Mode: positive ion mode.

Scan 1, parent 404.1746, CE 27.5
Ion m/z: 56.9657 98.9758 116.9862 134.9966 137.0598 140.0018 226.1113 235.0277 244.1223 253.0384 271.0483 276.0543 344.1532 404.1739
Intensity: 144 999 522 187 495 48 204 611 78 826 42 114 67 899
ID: Unknown.

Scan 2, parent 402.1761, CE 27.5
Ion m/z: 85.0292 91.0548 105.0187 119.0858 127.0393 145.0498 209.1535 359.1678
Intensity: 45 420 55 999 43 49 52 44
ion: [C4H5O2+] [C7H7+] [C3H5O4+] [C9H11+] [C6H7O3+] [C6H9O4+] [C13H21O2+] -
ID: Ion C18H28NO9+, likely [M+NH4]+ of C18H24O9; structure open. (p = 0.95).

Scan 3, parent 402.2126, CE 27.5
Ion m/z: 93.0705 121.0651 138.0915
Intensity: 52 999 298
ion: [C7H9+] [C8H9O+] -
ID: Level 4: C19H32NO8+.

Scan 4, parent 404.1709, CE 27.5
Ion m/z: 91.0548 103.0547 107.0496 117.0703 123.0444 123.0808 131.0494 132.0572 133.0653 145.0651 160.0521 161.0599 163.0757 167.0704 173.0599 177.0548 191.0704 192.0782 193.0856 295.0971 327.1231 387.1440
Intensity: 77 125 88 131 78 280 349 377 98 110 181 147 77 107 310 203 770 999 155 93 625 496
ion: [C7H7+] [C8H7+] [C7H7O+] [C9H9+] [C7H7O2+] [C8H11O+] [C9H7O+] [C9H8O+•] [C9H9O+] [C10H9O+] [C10H8O2+•] [C10H9O2+] [C10H11O2+] [C9H11O3+] [C11H9O2+] [C10H9O3+] [C11H11O3+] [C11H12O3+•] [C11H13O3+] [C18H15O4+] [C19H19O5+] [C21H23O7+]
ID: Ion C21H26NO7+, likely [M+NH4]+ of C21H22O7; structure open. (p = 0.95).

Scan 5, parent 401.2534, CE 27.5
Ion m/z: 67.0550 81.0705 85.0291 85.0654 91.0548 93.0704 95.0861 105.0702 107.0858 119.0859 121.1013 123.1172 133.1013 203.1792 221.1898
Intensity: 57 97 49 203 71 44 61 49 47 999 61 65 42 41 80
ion: [C5H7+] [C6H9+] [C4H5O2+] [C5H9O+] [C7H7+] [C7H9+] [C7H11+] [C8H9+] [C8H11+] [C9H11+] [C9H13+] [C9H15+] [C10H13+] [C15H23+] [C15H25O+]
ID: Ion formula C21H37O7+; adduct and structure open. (p = 1.00).

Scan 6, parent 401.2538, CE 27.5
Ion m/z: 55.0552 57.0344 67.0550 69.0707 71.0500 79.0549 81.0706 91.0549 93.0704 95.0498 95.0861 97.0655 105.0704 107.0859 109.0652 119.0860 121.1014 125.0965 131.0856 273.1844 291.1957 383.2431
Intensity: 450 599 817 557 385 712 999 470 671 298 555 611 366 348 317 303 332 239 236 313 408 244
ion: [C4H7+] [C3H5O+] [C5H7+] [C5H9+] [C4H7O+] [C6H7+] [C6H9+] [C7H7+] [C7H9+] [C6H7O+] [C7H11+] [C6H9O+] [C8H9+] [C8H11+] [C7H9O+] [C9H11+] [C9H13+] [C8H13O+] [C10H11+] [C18H25O2+] [C18H27O3+] [C21H35O6+]
ID: Ion formula C21H37O7+; adduct and structure open. (p = 0.99).

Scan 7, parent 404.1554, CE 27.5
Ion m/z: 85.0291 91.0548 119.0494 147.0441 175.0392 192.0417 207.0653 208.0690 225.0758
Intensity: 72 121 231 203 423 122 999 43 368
ion: [C4H5O2+] [C7H7+] [C8H7O+] [C9H7O2+] [C10H7O3+] [C10H8O4+•] [C11H11O4+] - [C11H13O5+]
ID: Ion C17H26NO10+, likely [M+NH4]+ of C17H22O10; structure open. Class: Organooxygen compounds. (p = 0.97).
Candidates for C17H22O10 [M+NH4]+, with the chance of each: Sinapic acid O-glucoside, COc1cc(C=CC(=O)O)cc(OC)c1OC1OC(CO)C(O)C(O)C1O: 0.44; Sinapoylhexoside, COc1cc(C=CC(=O)OC2OC(CO)C(O)C(O)C2O)cc(OC)c1O: 0.40; something else: 0.16

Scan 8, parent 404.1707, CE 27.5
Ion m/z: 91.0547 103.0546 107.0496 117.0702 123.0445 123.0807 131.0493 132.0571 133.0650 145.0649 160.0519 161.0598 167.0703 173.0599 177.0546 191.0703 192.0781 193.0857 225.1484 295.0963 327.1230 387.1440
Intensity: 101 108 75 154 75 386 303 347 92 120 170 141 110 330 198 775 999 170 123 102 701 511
ion: [C7H7+] [C8H7+] [C7H7O+] [C9H9+] [C7H7O2+] [C8H11O+] [C9H7O+] [C9H8O+•] [C9H9O+] [C10H9O+] [C10H8O2+•] [C10H9O2+] [C9H11O3+] [C11H9O2+] [C10H9O3+] [C11H11O3+] [C11H12O3+•] [C11H13O3+] [C13H21O3+] [C18H15O4+] [C19H19O5+] [C21H23O7+]
ID: Ion C21H26NO7+, likely [M+NH4]+ of C21H22O7; structure open. (p = 0.95).

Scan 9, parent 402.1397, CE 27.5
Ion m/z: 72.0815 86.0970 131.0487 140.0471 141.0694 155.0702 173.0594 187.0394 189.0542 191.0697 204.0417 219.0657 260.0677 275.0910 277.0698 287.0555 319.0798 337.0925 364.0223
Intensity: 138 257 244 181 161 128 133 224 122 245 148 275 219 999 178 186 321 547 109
ion: - - [C9H7O+] [C7H8O3+•] [C11H9+] [C8H11O3+] [C11H9O2+] [C11H7O3+] [C11H9O3+] [C11H11O3+] [C11H8O4+•] [C12H11O4+] [C14H12O5+•] [C15H15O5+] - [C15H11O6+] - [C16H17O8+] -
ID: Ion formula C17H24NO10+; adduct and structure open. (p = 0.99).

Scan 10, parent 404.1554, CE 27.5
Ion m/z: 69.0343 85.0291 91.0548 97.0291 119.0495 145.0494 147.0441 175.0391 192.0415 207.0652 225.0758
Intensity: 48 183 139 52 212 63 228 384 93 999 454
ion: [C4H5O+] [C4H5O2+] [C7H7+] [C5H5O2+] [C8H7O+] [C6H9O4+] [C9H7O2+] [C10H7O3+] - [C11H11O4+] [C11H13O5+]
ID: Ion C17H26NO10+, likely [M+NH4]+ of C17H22O10; structure open. (p = 0.97).
Candidates for C17H22O10 [M+NH4]+, with the chance of each: Sinapic acid O-glucoside, COc1cc(C=CC(=O)O)cc(OC)c1OC1OC(CO)C(O)C(O)C1O: 0.44; Sinapoylhexoside, COc1cc(C=CC(=O)OC2OC(CO)C(O)C(O)C2O)cc(OC)c1O: 0.40; something else: 0.16

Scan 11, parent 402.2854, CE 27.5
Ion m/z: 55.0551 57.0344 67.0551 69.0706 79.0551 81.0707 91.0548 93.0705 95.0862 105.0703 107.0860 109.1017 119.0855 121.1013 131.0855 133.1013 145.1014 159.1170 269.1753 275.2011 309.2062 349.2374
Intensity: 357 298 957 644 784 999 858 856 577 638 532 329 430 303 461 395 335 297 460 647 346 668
ion: [C4H7+] [C3H5O+] [C5H7+] [C5H9+] [C6H7+] [C6H9+] [C7H7+] [C7H9+] [C7H11+] [C8H9+] [C8H11+] [C8H13+] [C9H11+] [C9H13+] [C10H11+] [C10H13+] [C11H13+] [C12H15+] [C15H25O4+] [C18H27O2+] [C18H29O4+] [C21H33O4+]
ID: Ion C21H40NO6+, likely [M+NH4]+ of C21H36O6; structure open. (p = 0.98).

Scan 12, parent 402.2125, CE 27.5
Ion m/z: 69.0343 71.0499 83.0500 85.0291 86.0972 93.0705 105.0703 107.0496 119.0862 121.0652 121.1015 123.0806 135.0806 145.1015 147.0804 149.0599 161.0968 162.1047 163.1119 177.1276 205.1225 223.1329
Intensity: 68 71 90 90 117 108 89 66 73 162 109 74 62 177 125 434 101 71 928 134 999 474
ion: [C4H5O+] [C4H7O+] [C5H7O+] [C4H5O2+] - [C7H9+] [C8H9+] [C7H7O+] [C9H11+] [C8H9O+] [C9H13+] [C8H11O+] [C9H11O+] [C11H13+] [C10H11O+] [C9H9O2+] [C11H13O+] - [C11H15O+] [C12H17O+] [C13H17O2+] [C13H19O3+]
ID: Ion C19H32NO8+, likely [M+NH4]+ of C19H28O8; structure open. (p = 1.00).

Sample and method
Organism listed for the study: Sagittaria trifolia
MS platform: Q Exactive
Data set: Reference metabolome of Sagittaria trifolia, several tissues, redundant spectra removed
